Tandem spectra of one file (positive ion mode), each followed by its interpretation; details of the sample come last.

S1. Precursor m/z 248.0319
'150.0555': 999 "C8H8NO2+ (piece *Cc1cnc(C)c(O)c1C=O)"; '94.0656': 377 "C6H8N+ (loss of C2H3O6P)"; '122.0605': 254 "C7H8NO+ (loss of CH3O5P)"; '248.0329': 234 "C8H11NO6P+ (precursor)"; '67.0546': 195 "C5H7+ (loss of C3H4NO6P)"; '106.0655': 71 "C7H8N+ (loss of CH3O6P)"; '168.0662': 71 "C8H10NO3+ (piece *OCc1cnc(C)c(O)c1C=O)"; '95.0495': 33 "C6H7O+ (loss of C2H4NO5P)"; '220.0370': 23 "C7H11NO5P+ (loss of CO)"; '167.9967': 20; '227.1657': 20; '104.0497': 19; '105.9471': 18; '53.0390': 17 "C4H5+ (loss of C4H6NO6P)"
Call: [M+H]+ of Pyridoxal 5'-phosphate (C8H10NO6P); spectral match. OP(=O)(O)OCc1cnc(C)c(O)c1C=O. Belongs to Organoheterocyclic compounds / Pyridines and derivatives. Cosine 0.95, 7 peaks. tR 2.0 min. Energy setting: 35.

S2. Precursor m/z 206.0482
'142.0327': 999 "C6H8NOS+ (loss of CH2O2 + H2O)"; '84.0449': 479 "C4H6NO+ (loss of C3H6O3S)"; '80.0499': 354 "C5H6N+ (loss of C2H6O4S)"; '85.0289': 312 "C4H5O2+ (loss of C3H7NO2S)"; '58.9955': 256 "C2H3S+ (loss of C5H9NO4)"; '206.0489': 233 "C7H12NO4S+ (precursor)"; '114.0376': 232 "C5H8NS+ (loss of C2H4O4)"; '189.0224': 146 "C7H9O4S+ (loss of NH3)"; '86.9902': 124 "C3H3OS+ (loss of C4H9NO3)"; '188.0379': 106 "C7H10NO3S+ (loss of H2O)"; '73.0288': 103 "C3H5O2+ (loss of C4H7NO2S)"; '76.0218': 100 "C2H6NS+ (loss of C5H6O4)"; '56.0498': 99 "C3H6N+ (loss of C4H6O4S)"; '122.0279': 85 "C3H8NO2S+ (loss of C4H4O2)"
Call: Ion C7H12NO4S+, likely [M+H]+ of C7H11NO4S; structure open. Class: Carboxylic acids and derivatives. tR 2.2 min. Energy setting: 35.
Chance of each structure for C7H11NO4S [M+H]+: 4-[[(1R)-1-carboxy-2-sulfanylethyl]amino]but-2-enoic acid, O=C(O)C=CCNC(CS)C(=O)O: 17%; O=C(O)CCC1NC(C(=O)O)CS1 (in silico): 13%; 4-[(2R)-2-amino-2-carboxyethyl]sulfanylbut-2-enoic acid, NC(CSCC=CC(=O)O)C(=O)O: 4%; none of these: 66%

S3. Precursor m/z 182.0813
'136.0762': 999 "C8H10NO+ (loss of CH2O2)"; '91.0547': 779 "C7H7+ (loss of C2H5NO3)"; '123.0446': 508 "C7H7O2+ (loss of C2H5NO)"; '119.0497': 501 "C8H7O+ (loss of CH5NO2)"; '95.0496': 352 "C6H7O+ (loss of C3H5NO2)"; '165.0552': 352 "C9H9O3+ (loss of NH3)"; '147.0446': 184 "C9H7O2+ (loss of H2O + NH3)"; '55.9347': 69; '91.9560': 61; '107.0496': 49 "C7H7O+ (loss of C2H5NO2)"; '77.0389': 36; '90.9480': 33; '149.9616': 29; '109.0654': 22 "C7H9O+ (loss of C2H3NO2)"
Call: Tyrosine, C9H11NO3, [M+H]+, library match (level 2). SMILES NC(Cc1ccc(O)cc1)C(=O)O. Class: Carboxylic acids and derivatives. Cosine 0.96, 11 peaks. tR 2.6 min. Energy setting: 35.

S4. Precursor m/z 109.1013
'67.0545': 999 "C5H7+ (loss of C3H6)"; '79.0546': 640 "C6H7+ (loss of C2H6)"; '81.0702': 388 "C6H9+ (loss of C2H4)"; '55.0544': 381 "C4H7+ (loss of C4H6)"
Call: Composition C8H13+; not identified further. tR 3.4 min. Energy setting: 35.

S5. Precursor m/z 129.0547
'69.0703': 999; '55.0546': 893 "C4H7+ (loss of C2H2O3)"; '83.0496': 870 "C5H7O+ (loss of CH2O2)"; '87.0443': 334 "C4H7O2+ (loss of C2H2O)"; '83.0857': 248; '69.0338': 225 "C4H5O+ (loss of C2H4O2)"; '57.0700': 225 "C4H9+ (loss of C2O3)"; '72.0810': 190; '123.8626': 190; '70.0171': 162
Call: Composition C6H9O3+; not identified further. tR 3.8 min. Energy setting: 35.

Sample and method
Organism or sample type: Vibrio cholerae
MS platform: Thermo Fusion Orbitrap
Sample: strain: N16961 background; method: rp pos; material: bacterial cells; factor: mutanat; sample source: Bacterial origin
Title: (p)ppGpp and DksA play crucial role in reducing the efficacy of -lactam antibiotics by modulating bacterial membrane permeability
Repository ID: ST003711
